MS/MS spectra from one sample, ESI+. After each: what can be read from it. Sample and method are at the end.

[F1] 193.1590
81.0699 ; intensité 7 C6H9+
93.0698 ; intensité 16 C7H9+
95.0855 ; intensité 6 C7H11+ (C6H10O lost)
105.0698 ; intensité 12 C8H9+ (C5H12O lost)
107.0855 ; intensité 23 C8H11+ (C5H10O lost)
107.9597 ; intensité 8
109.9587 ; intensité 6
119.0856 ; intensité 18 C9H11+ (C4H10O lost)
133.0649 ; intensité 10
133.1012 ; intensité 34 C10H13+ (C3H8O lost)
135.1169 ; intensité 100 C10H15+ (C3H6O lost)
136.1203 ; intensité 12
137.0962 ; intensité 8 C9H13O+ (C4H8 lost)
147.1171 ; intensité 6 C11H15+ (C2H6O lost)
161.0596 ; intensité 13
175.1481 ; intensité 39 C13H19+ (H2O lost)
176.1514 ; intensité 9
193.1587 ; intensité 19 C13H21O+ (precursor)
Annotation?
Composition C13H21O+; not identified further. Confidence 1.00. Observed at 3.4 min.

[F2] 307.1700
99.0439 ; intensité 11 C5H7O2+
107.0491 ; intensité 100 C7H7O+
107.0853 ; intensité 7 C8H11+
108.0524 ; intensité 8
109.0647 ; intensité 7 C7H9O+
121.0648 ; intensité 7 C8H9O+
131.0492 ; intensité 81 C9H7O+
132.0524 ; intensité 9
133.0647 ; intensité 26 C9H9O+
135.0803 ; intensité 7
147.0803 ; intensité 17 C10H11O+
159.0803 ; intensité 20 C11H11O+
173.0960 ; intensité 35 C12H13O+
187.1116 ; intensité 31 C13H15O+
189.1276 ; intensité 8 C13H17O+
213.1273 ; intensité 17 C15H17O+ (C6H6O lost)
290.2104 ; intensité 75
307.1672 ; intensité 15 C21H23O2+ (precursor)
What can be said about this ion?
Composition C21H23O2+; not identified further. Confidence 0.98. Observed at 3.2 min.

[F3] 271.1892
55.0546 ; intensité 6 C4H7+
59.0495 ; intensité 100 C3H7O+
67.0550 ; intensité 8 C5H7+
69.0701 ; intensité 9 C5H9+
81.0700 ; intensité 13 C6H9+
83.0855 ; intensité 7 C6H11+
91.0550 ; intensité 6 C7H7+
93.0698 ; intensité 31 C7H9+
95.0855 ; intensité 15 C7H11+
97.0646 ; intensité 7 C6H9O+
109.1023 ; intensité 10 C8H13+
111.0802 ; intensité 11 C7H11O+
119.0854 ; intensité 6 C9H11+
121.1012 ; intensité 6
133.1012 ; intensité 6 C10H13+
137.0977 ; intensité 6
139.0755 ; intensité 7 C8H11O2+
155.1064 ; intensité 15 C9H15O2+
Which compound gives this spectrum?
Likely formula C15H26O4 ([M+H]+, ion C15H27O4+). Confidence 0.91. Observed at 3.9 min.

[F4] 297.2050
69.0700 ; intensité 34 C5H9+
71.0493 ; intensité 40 C4H7O+
81.0700 ; intensité 83 C6H9+
93.0697 ; intensité 61 C7H9+
95.0854 ; intensité 100 C7H11+
99.0441 ; intensité 48 C5H7O2+
99.0803 ; intensité 50 C6H11O+
105.0698 ; intensité 37 C8H9+
107.0854 ; intensité 81 C8H11+
109.0647 ; intensité 86 C7H9O+
109.1011 ; intensité 44 C8H13+
111.0804 ; intensité 76 C7H11O+
119.0856 ; intensité 37 C9H11+
121.1013 ; intensité 36
125.0961 ; intensité 68
137.0959 ; intensité 40 C9H13O+
153.0909 ; intensité 59 C9H13O2+
155.1063 ; intensité 55 C9H15O2+
Best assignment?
Tentative composition C17H29O4+. Confidence 0.56. Observed at 3.9 min.

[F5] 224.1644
71.0494 ; intensité 20 C4H7O+
81.0700 ; intensité 18 C6H9+
95.0856 ; intensité 15 C7H11+
97.1011 ; intensité 16 C7H13+
99.0441 ; intensité 17 C5H7O2+
107.0855 ; intensité 37 C8H11+
121.1012 ; intensité 14
125.0962 ; intensité 57
134.0965 ; intensité 100 C9H12N+ (C4H10O2 lost)
143.1067 ; intensité 77 C8H15O2+ (C5H7N lost)
149.0962 ; intensité 17
155.9748 ; intensité 20
161.9697 ; intensité 17
162.0071 ; intensité 24
188.1438 ; intensité 19 C13H18N+ (2 H2O lost)
200.9755 ; intensité 18
206.1540 ; intensité 34 C13H20NO+ (H2O lost)
207.1382 ; intensité 31 C13H19O2+ (NH3 lost)
Best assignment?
Composition C13H22NO2+; not identified further. Confidence 1.00. Observed at 3.6 min.

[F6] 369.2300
81.0699 ; intensité 31 C6H9+
85.0647 ; intensité 22 C5H9O+
93.0698 ; intensité 31 C7H9+
95.0854 ; intensité 39 C7H11+
97.1011 ; intensité 41 C7H13+
99.0440 ; intensité 56 C5H7O2+
101.0596 ; intensité 37 C5H9O2+
107.0854 ; intensité 38 C8H11+
109.1012 ; intensité 28 C8H13+
111.0803 ; intensité 22 C7H11O+
123.0804 ; intensité 29
125.0962 ; intensité 73
153.0929 ; intensité 32
165.0910 ; intensité 23 C10H13O2+
189.1119 ; intensité 42 C9H17O4+
209.1168 ; intensité 33 C12H17O3+
353.2006 ; intensité 25
369.2285 ; intensité 100 C20H33O6+ (precursor)
What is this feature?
Composition C20H33O6+; not identified further. Confidence 1.00. Observed at 3.8 min.

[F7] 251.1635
85.0647 ; intensité 27 C5H9O+
93.0698 ; intensité 54 C7H9+
99.0439 ; intensité 19 C5H7O2+
105.0698 ; intensité 16 C8H9+
107.0854 ; intensité 21 C8H11+
109.0648 ; intensité 20 C7H9O+
111.0803 ; intensité 38 C7H11O+
123.0803 ; intensité 28
125.0962 ; intensité 21
133.1012 ; intensité 56 C10H13+
135.0804 ; intensité 17
151.1116 ; intensité 34 C10H15O+
169.1221 ; intensité 100 C10H17O2+ (C5H6O lost)
170.1255 ; intensité 15
175.1117 ; intensité 19 C12H15O+ (C3H8O2 lost)
209.1170 ; intensité 28 C12H17O3+ (C3H6 lost)
233.1529 ; intensité 17 C15H21O2+ (H2O lost)
251.1632 ; intensité 40 C15H23O3+ (precursor)
Annotation?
Composition C15H23O3+; not identified further. Confidence 1.00. Observed at 3.8 min.

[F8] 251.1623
81.0699 ; intensité 11 C6H9+
85.0648 ; intensité 11 C5H9O+
93.0699 ; intensité 12 C7H9+
95.0489 ; intensité 9 C6H7O+
95.0855 ; intensité 11 C7H11+
99.0440 ; intensité 14 C5H7O2+
105.0698 ; intensité 9 C8H9+
107.0855 ; intensité 16 C8H11+
109.0660 ; intensité 10 C7H9O+
121.1027 ; intensité 9
123.0804 ; intensité 11
125.0964 ; intensité 9
133.1015 ; intensité 10 C10H13+
145.1011 ; intensité 8 C11H13+
147.1170 ; intensité 9 C11H15+
175.1117 ; intensité 12 C12H15O+ (C3H8O2 lost)
233.1524 ; intensité 10 C15H21O2+ (H2O lost)
251.1615 ; intensité 100 C15H23O3+ (precursor)
What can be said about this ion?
Likely formula C15H22O3 ([M+H]+, ion C15H23O3+). Confidence 0.77. Observed at 3.4 min.

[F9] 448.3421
59.0496 ; intensité 6 C3H7O+
93.0696 ; intensité 4 C7H9+
95.0490 ; intensité 5 C6H7O+
95.0863 ; intensité 4 C7H11+
99.0441 ; intensité 7 C5H7O2+
107.0855 ; intensité 4 C8H11+
109.0648 ; intensité 5 C7H9O+
111.0806 ; intensité 5 C7H11O+
123.0806 ; intensité 6
125.0961 ; intensité 10
127.0754 ; intensité 5 C7H11O2+
128.0721 ; intensité 7
139.0753 ; intensité 6 C8H11O2+
149.0963 ; intensité 4
165.0905 ; intensité 4 C10H13O2+
167.0724 ; intensité 7
430.3314 ; intensité 100 C27H44NO3+ (H2O lost)
431.3345 ; intensité 37
Annotation?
Composition C27H46NO4+; not identified further. Confidence 0.95. Observed at 3.1 min.

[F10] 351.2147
71.0493 ; intensité 2 C4H7O+
81.0699 ; intensité 3 C6H9+
85.0648 ; intensité 2 C5H9O+
93.0698 ; intensité 3 C7H9+
95.0854 ; intensité 3 C7H11+
99.0440 ; intensité 7 C5H7O2+
107.0856 ; intensité 3 C8H11+
109.0650 ; intensité 2 C7H9O+
109.1013 ; intensité 2 C8H13+
121.1011 ; intensité 2
123.0804 ; intensité 4
125.0961 ; intensité 2
133.1029 ; intensité 2
135.0801 ; intensité 2
163.1120 ; intensité 2 C11H15O+
165.0907 ; intensité 2 C10H13O2+
333.2032 ; intensité 2 C20H29O4+ (H2O lost)
351.2138 ; intensité 100 C20H31O5+ (precursor)
Annotation?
Composition C20H31O5+; not identified further. Confidence 0.95. Observed at 4.1 min.

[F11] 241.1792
59.0496 ; intensité 20 C3H7O+
71.0857 ; intensité 65 C5H11+
81.0700 ; intensité 25 C6H9+
83.0491 ; intensité 17 C5H7O+
93.0698 ; intensité 20 C7H9+
95.0855 ; intensité 32 C7H11+
99.0441 ; intensité 18 C5H7O2+
99.0804 ; intensité 63 C6H11O+
107.0856 ; intensité 69 C8H11+
121.1012 ; intensité 25
125.0962 ; intensité 100
135.1171 ; intensité 24 C10H15+
143.1068 ; intensité 17 C8H15O2+ (C6H10O lost)
149.0979 ; intensité 17
163.1117 ; intensité 37 C11H15O+ (C3H10O2 lost)
181.1614 ; intensité 16
213.1121 ; intensité 19
227.1277 ; intensité 56
What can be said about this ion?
Likely formula C14H24O3 ([M+H]+, ion C14H25O3+). Confidence 0.78. Observed at 4.1 min.

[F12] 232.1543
81.0698 ; intensité 3
95.0854 ; intensité 12 C7H11+
105.0698 ; intensité 15 C8H9+
123.0804 ; intensité 42
124.0838 ; intensité 4
133.0648 ; intensité 5 C9H9O+ (C2H13NO3 lost)
141.0911 ; intensité 5 C8H13O2+ (C3H9NO2 lost)
151.0753 ; intensité 100 C9H11O2+ (C2H11NO2 lost)
152.0786 ; intensité 12
159.1017 ; intensité 6 C8H15O3+ (C3H7NO lost)
169.0858 ; intensité 6 C9H13O3+ (C2H9NO lost)
187.0966 ; intensité 4 C9H15O4+ (C2H7N lost)
197.1172 ; intensité 35 C11H17O3+ (H2O + NH3 lost)
198.1207 ; intensité 5
215.1272 ; intensité 12 C11H19O4+ (NH3 lost)
What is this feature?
Likely formula C11H18O4 ([M+NH4]+, ion C11H22NO4+). Confidence 0.98. Observed at 3.1 min.
Structure candidates for C11H18O4 [M+NH4]+, most likely first: ethyl 5-(5-oxooxolan-2-yl)pentanoate, CCOC(=O)CCCCC1CCC(=O)O1, p=0.14; something else, p=0.86

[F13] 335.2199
81.0699 ; intensité 4 C6H9+
85.0655 ; intensité 3 C5H9O+
93.0697 ; intensité 3 C7H9+
95.0499 ; intensité 3 C6H7O+
95.0854 ; intensité 4 C7H11+
99.0449 ; intensité 4 C5H7O2+
99.0813 ; intensité 3 C6H11O+
107.0854 ; intensité 5 C8H11+
109.0647 ; intensité 3 C7H9O+
119.0858 ; intensité 4 C9H11+
121.1010 ; intensité 3
123.0805 ; intensité 3
125.0963 ; intensité 6
133.1030 ; intensité 3
149.0977 ; intensité 3
151.1133 ; intensité 3
317.2147 ; intensité 4
335.2240 ; intensité 100 C20H31O4+ (precursor)
What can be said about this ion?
Likely formula C20H30O4 ([M+H]+, ion C20H31O4+). Confidence 0.85. Observed at 4.3 min.

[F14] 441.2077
59.0495 ; intensité 20 C3H7O+
95.0491 ; intensité 5 C6H7O+
95.0855 ; intensité 6 C7H11+
99.0440 ; intensité 8 C5H7O2+
107.0854 ; intensité 6 C8H11+
109.0649 ; intensité 6 C7H9O+
111.0803 ; intensité 5 C7H11O+
117.0911 ; intensité 8 C6H13O2+
123.0803 ; intensité 5
125.0960 ; intensité 10
135.0807 ; intensité 6
153.0913 ; intensité 6 C9H13O2+
165.0909 ; intensité 5 C10H13O2+
197.0787 ; intensité 10 C8H14NaO4+
211.0941 ; intensité 12 C9H16NaO4+
253.1040 ; intensité 8 C11H18NaO5+
267.1200 ; intensité 9
441.2071 ; intensité 100 C20H34NaO9+ (precursor)
Annotation?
Likely formula C20H34O9 ([M+Na]+, ion C20H34NaO9+). Confidence 0.94. Observed at 3.7 min.

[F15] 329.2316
67.0545 ; intensité 35 C5H7+
69.0701 ; intensité 25 C5H9+
71.0857 ; intensité 46 C5H11+
81.0699 ; intensité 31 C6H9+
93.0698 ; intensité 33 C7H9+
95.0854 ; intensité 33 C7H11+
97.1011 ; intensité 28 C7H13+
99.0803 ; intensité 41 C6H11O+
109.1011 ; intensité 48 C8H13+
121.1011 ; intensité 30
125.0961 ; intensité 23
139.1118 ; intensité 62 C9H15O+
151.1117 ; intensité 31 C10H15O+
155.1064 ; intensité 31 C9H15O2+
157.1222 ; intensité 75 C9H17O2+
173.1173 ; intensité 40 C9H17O3+
293.2099 ; intensité 100 C18H29O3+ (2 H2O lost)
294.2184 ; intensité 24
What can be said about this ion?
Composition C18H33O5+; not identified further. Confidence 1.00. Observed at 4.0 min.

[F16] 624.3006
85.0284 ; intensité 72 C4H5O2+
97.0284 ; intensité 10 C5H5O2+
99.0440 ; intensité 13 C5H7O2+
103.0389 ; intensité 95 C4H7O3+
107.0491 ; intensité 28 C7H7O+
109.0284 ; intensité 11 C6H5O2+
127.0391 ; intensité 100 C6H7O3+
128.0424 ; intensité 7
145.0496 ; intensité 82 C6H9O4+
146.0531 ; intensité 6
163.0600 ; intensité 56 C6H11O5+
187.0603 ; intensité 8 C8H11O5+
189.1278 ; intensité 5 C13H17O+
205.0704 ; intensité 6 C8H13O6+
247.0803 ; intensité 9 C10H15O7+
283.1690 ; intensité 5 C19H23O2+
307.1019 ; intensité 8 C12H19O9+
447.3465 ; intensité 7
Which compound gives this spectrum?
Likely formula C31H42O12 ([M+NH4]+, ion C31H46NO12+). Class: Saccharolipids. Confidence 0.97. Observed at 3.4 min.
Structure candidates for C31H42O12 [M+NH4]+, most likely first: CC(O)(CC(=O)O)CC(=O)OCC1OC(OC(CCCCc2ccc(O)cc2)CCc2ccc(O)cc2)C(O)C(O)C1O (in silico), p=0.15; something else, p=0.85

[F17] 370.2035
67.0546 ; intensité 19 C5H7+
81.0700 ; intensité 34 C6H9+
93.0698 ; intensité 27 C7H9+
95.0854 ; intensité 32 C7H11+
107.0854 ; intensité 49 C8H11+
109.1012 ; intensité 21 C8H13+
116.0706 ; intensité 23 C5H10NO2+
119.0855 ; intensité 21 C9H11+
121.1010 ; intensité 26
123.0805 ; intensité 17
125.0961 ; intensité 26
132.0115 ; intensité 68 C4H6NO2S+
133.1013 ; intensité 17 C10H13+
149.0960 ; intensité 19
167.1066 ; intensité 80 C10H15O2+
310.1824 ; intensité 43 C17H28NO2S+ (C2H4O2 lost)
324.1981 ; intensité 28 C18H30NO2S+ (CH2O2 lost)
370.2040 ; intensité 100 C19H32NO4S+ (precursor)
Best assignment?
Likely formula C19H31NO4S ([M+H]+, ion C19H32NO4S+). Confidence 0.92. Observed at 4.2 min.

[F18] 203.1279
55.0547 ; intensité 29 C4H7+
69.0702 ; intensité 13 C5H9+
83.0856 ; intensité 100 C6H11+
93.0699 ; intensité 13 C7H9+
97.1012 ; intensité 70 C7H13+
107.0856 ; intensité 26 C8H11+ (C2H8O4 lost)
111.0805 ; intensité 56 C7H11O+ (C3H8O3 lost)
125.0962 ; intensité 86
126.0996 ; intensité 9
129.0912 ; intensité 12 C7H13O2+ (C3H6O2 lost)
135.0806 ; intensité 17
139.0755 ; intensité 32 C8H11O2+ (C2H8O2 lost)
139.9821 ; intensité 16
153.0912 ; intensité 11 C9H13O2+ (CH6O2 lost)
157.0860 ; intensité 37 C8H13O3+ (C2H6O lost)
157.1221 ; intensité 15 C9H17O2+ (CH2O2 lost)
184.0962 ; intensité 13
203.1278 ; intensité 50 C10H19O4+ (precursor)
Annotation?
Composition C10H19O4+; not identified further. Confidence 1.00. Observed at 3.4 min.

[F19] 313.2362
67.0544 ; intensité 69 C5H7+
71.0857 ; intensité 46 C5H11+
81.0699 ; intensité 98 C6H9+
83.0856 ; intensité 49 C6H11+
93.0697 ; intensité 71 C7H9+
95.0854 ; intensité 78 C7H11+
99.0803 ; intensité 45 C6H11O+
107.0854 ; intensité 73 C8H11+
109.1011 ; intensité 62 C8H13+
111.0803 ; intensité 59 C7H11O+
121.1025 ; intensité 52
125.0960 ; intensité 62
133.1011 ; intensité 43 C10H13+
135.1168 ; intensité 45 C10H15+
151.1116 ; intensité 43 C10H15O+
277.2151 ; intensité 100 C18H29O2+ (2 H2O lost)
295.1314 ; intensité 53
295.2254 ; intensité 48 C18H31O3+ (H2O lost)
Identity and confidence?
Level 3: related to FA 18:2;O, with +O (+15.9949 Da). Ion C18H33O4+, neutral C18H32O4. The formula is firmer than the structure. Observed at 3.8 min.

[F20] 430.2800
71.0494 ; intensité 34 C4H7O+
85.0649 ; intensité 35 C5H9O+
93.0699 ; intensité 34 C7H9+
95.0491 ; intensité 36 C6H7O+
95.0856 ; intensité 59 C7H11+
97.1012 ; intensité 41 C7H13+
99.0440 ; intensité 78 C5H7O2+
107.0855 ; intensité 44 C8H11+
123.0805 ; intensité 39
125.0962 ; intensité 100
127.0754 ; intensité 37 C7H11O2+
127.1118 ; intensité 46 C8H15O+
143.1068 ; intensité 49 C8H15O2+
153.0930 ; intensité 34
155.1066 ; intensité 36 C9H15O2+
209.1171 ; intensité 48 C12H17O3+
377.2327 ; intensité 42 C22H33O5+ (2 H2O + NH3 lost)
414.3365 ; intensité 47
What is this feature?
Composition C22H40NO7+; not identified further. Confidence 0.98. Observed at 3.4 min.

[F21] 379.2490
93.0698 ; intensité 56 C7H9+
95.0854 ; intensité 70 C7H11+
99.0439 ; intensité 53 C5H7O2+
107.0855 ; intensité 67 C8H11+
109.0648 ; intensité 45 C7H9O+
111.0805 ; intensité 40 C7H11O+
119.0856 ; intensité 47 C9H11+
121.1027 ; intensité 49
123.0804 ; intensité 54
125.0962 ; intensité 100
127.1118 ; intensité 55 C8H15O+
133.1013 ; intensité 48 C10H13+
135.0806 ; intensité 50
147.1169 ; intensité 44 C11H15+
149.0961 ; intensité 44
153.0912 ; intensité 50 C9H13O2+
155.1068 ; intensité 41 C9H15O2+
379.2527 ; intensité 57
Annotation?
Likely formula C22H34O5 ([M+H]+, ion C22H35O5+). Confidence 0.82. Observed at 3.5 min.

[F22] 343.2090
81.0699 ; intensité 7 C6H9+
93.0697 ; intensité 10 C7H9+
95.0854 ; intensité 14 C7H11+
97.0648 ; intensité 8 C6H9O+
99.0439 ; intensité 8 C5H7O2+
99.0804 ; intensité 9 C6H11O+
107.0855 ; intensité 11 C8H11+
109.1012 ; intensité 7 C8H13+
121.1013 ; intensité 8
123.0803 ; intensité 10
125.0961 ; intensité 10
149.0978 ; intensité 7
155.1067 ; intensité 7 C9H15O2+
195.1016 ; intensité 10 C11H15O3+
267.1577 ; intensité 8 C15H23O4+ (C3H8O2 lost)
291.1947 ; intensité 10
309.2100 ; intensité 8
343.2087 ; intensité 100 C18H31O6+ (precursor)
What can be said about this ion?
Composition C18H31O6+; not identified further. Another ion of the same compound would help confirm this. Confidence 0.91. Observed at 4.0 min.

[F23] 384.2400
67.0545 ; intensité 20 C5H7+
71.0493 ; intensité 19 C4H7O+
81.0699 ; intensité 18 C6H9+
83.0855 ; intensité 25 C6H11+
93.0697 ; intensité 21 C7H9+
95.0854 ; intensité 100 C7H11+
97.0647 ; intensité 17 C6H9O+
97.1011 ; intensité 31 C7H13+
99.0439 ; intensité 64 C5H7O2+
107.0855 ; intensité 34 C8H11+
109.1011 ; intensité 28 C8H13+
111.0804 ; intensité 20 C7H11O+
123.0804 ; intensité 22
125.0961 ; intensité 51
189.1147 ; intensité 27
205.1252 ; intensité 17
227.1308 ; intensité 19
349.2007 ; intensité 28 C20H29O5+ (H2O + NH3 lost)
Which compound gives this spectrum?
Composition C20H34NO6+; not identified further. Confidence 0.97. Observed at 3.9 min.

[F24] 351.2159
81.0700 ; intensité 18 C6H9+
93.0698 ; intensité 20 C7H9+
95.0855 ; intensité 18 C7H11+
99.0440 ; intensité 29 C5H7O2+
99.0803 ; intensité 16 C6H11O+
107.0854 ; intensité 20 C8H11+
111.0804 ; intensité 15 C7H11O+
119.0855 ; intensité 16 C9H11+
123.0804 ; intensité 16
125.0961 ; intensité 24
133.1028 ; intensité 14
147.1169 ; intensité 13 C11H15+
149.0962 ; intensité 14
183.1017 ; intensité 26 C10H15O3+
209.1170 ; intensité 24 C12H17O3+
293.1731 ; intensité 18 C17H25O4+ (C3H6O lost)
333.2047 ; intensité 19 C20H29O4+ (H2O lost)
351.2199 ; intensité 100 C20H31O5+ (precursor)
Identity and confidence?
Composition C20H31O5+; not identified further. Confidence 1.00. Observed at 3.6 min.

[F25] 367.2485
67.0545 ; intensité 28 C5H7+
81.0700 ; intensité 33 C6H9+
85.0648 ; intensité 27 C5H9O+
93.0698 ; intensité 38 C7H9+
95.0491 ; intensité 26 C6H7O+
95.0854 ; intensité 29 C7H11+
99.0440 ; intensité 29 C5H7O2+
107.0854 ; intensité 46 C8H11+
119.0856 ; intensité 28 C9H11+
125.0963 ; intensité 34
133.1016 ; intensité 31 C10H13+
137.0962 ; intensité 29 C9H13O+
147.1190 ; intensité 27
149.0961 ; intensité 45
163.1118 ; intensité 28 C11H15O+
275.1996 ; intensité 100 C18H27O2+ (C3H8O3 lost)
349.2427 ; intensité 26
367.2516 ; intensité 32 C21H35O5+ (precursor)
Best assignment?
Composition C21H35O5+; not identified further. Confidence 0.99. Observed at 4.2 min.

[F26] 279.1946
71.0493 ; intensité 26 C4H7O+
81.0699 ; intensité 21 C6H9+
95.0490 ; intensité 16 C6H7O+
95.0854 ; intensité 16 C7H11+
99.0439 ; intensité 17 C5H7O2+
105.0698 ; intensité 18 C8H9+
107.0491 ; intensité 30 C7H7O+
107.0855 ; intensité 27 C8H11+
109.0647 ; intensité 100 C7H9O+
111.0803 ; intensité 23 C7H11O+
124.0870 ; intensité 16
125.0964 ; intensité 17
127.1117 ; intensité 46 C8H15O+
149.0232 ; intensité 20
155.1066 ; intensité 27 C9H15O2+
175.1119 ; intensité 31 C12H15O+
204.0436 ; intensité 23
211.0752 ; intensité 36
Identity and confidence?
Composition C17H27O3+; not identified further. Confidence 0.98. Observed at 3.2 min.

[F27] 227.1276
79.0543 ; intensité 11 C6H7+
81.0699 ; intensité 13 C6H9+
83.0855 ; intensité 9 C6H11+
93.0697 ; intensité 21 C7H9+
95.0854 ; intensité 32 C7H11+
107.0490 ; intensité 7 C7H7O+
107.0854 ; intensité 21 C8H11+
109.1011 ; intensité 7 C8H13+
119.0855 ; intensité 12 C9H11+
121.1011 ; intensité 17
135.1168 ; intensité 63 C10H15+ (C2H4O4 lost)
136.1202 ; intensité 8
145.1012 ; intensité 34 C11H13+ (CH6O4 lost)
163.1115 ; intensité 98 C11H15O+ (CH2O2 + H2O lost)
163.9400 ; intensité 6
164.1150 ; intensité 16
181.1222 ; intensité 20 C11H17O2+ (CH2O2 lost)
227.1275 ; intensité 100 C12H19O4+ (precursor)
Annotation?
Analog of Dodecanedioic acid (O=C(O)CCCCCCCCCCC(=O)O); mass difference -4.0313, -H4. Ion C12H19O4+, neutral C12H18O4. The scaffold is a hypothesis. Observed at 3.2 min.

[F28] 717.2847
131.0506 ; intensité 7
137.0598 ; intensité 100 C8H9O2+
138.0630 ; intensité 11
145.0284 ; intensité 32 C9H5O2+
151.0753 ; intensité 31 C9H11O2+
161.0594 ; intensité 9 C10H9O2+
163.0751 ; intensité 21 C10H11O2+
167.0723 ; intensité 7
175.0753 ; intensité 13 C11H11O2+
177.0545 ; intensité 91 C10H9O3+
178.0583 ; intensité 12
181.0518 ; intensité 7
189.0910 ; intensité 10 C12H13O2+
191.0705 ; intensité 9 C11H11O3+
227.1095 ; intensité 7
255.1048 ; intensité 8
287.1270 ; intensité 16 C17H19O4+
351.1646 ; intensité 8 C15H27O9+
Best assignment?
Composition C40H45O12+; not identified further. Confidence 0.98. Observed at 3.9 min.

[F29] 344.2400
59.0496 ; intensité 100 C3H7O+
71.0494 ; intensité 21 C4H7O+
81.0700 ; intensité 26 C6H9+
93.0699 ; intensité 30 C7H9+
95.0855 ; intensité 33 C7H11+
99.0440 ; intensité 33 C5H7O2+
99.0804 ; intensité 20 C6H11O+
107.0856 ; intensité 32 C8H11+
109.1013 ; intensité 21 C8H13+
111.0806 ; intensité 22 C7H11O+
123.0806 ; intensité 24
125.0962 ; intensité 31
133.1012 ; intensité 21 C10H13+
137.0598 ; intensité 21 C8H9O2+
155.1087 ; intensité 19
163.1118 ; intensité 35 C11H15O+
249.1843 ; intensité 25 C16H25O2+ (C2H9NO3 lost)
291.1992 ; intensité 27
Which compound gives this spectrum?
Likely formula C18H30O5 ([M+NH4]+, ion C18H34NO5+). Confidence 0.95. Observed at 3.6 min.

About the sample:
Sample origin: Homo sapiens
MS platform: Q Exactive
Preparation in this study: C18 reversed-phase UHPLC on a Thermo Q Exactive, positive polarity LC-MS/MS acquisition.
Material: feces
Method: C18 RP-UHPLC, positive mode, Q Exactive
Project: ONR HumanStudy
MassIVE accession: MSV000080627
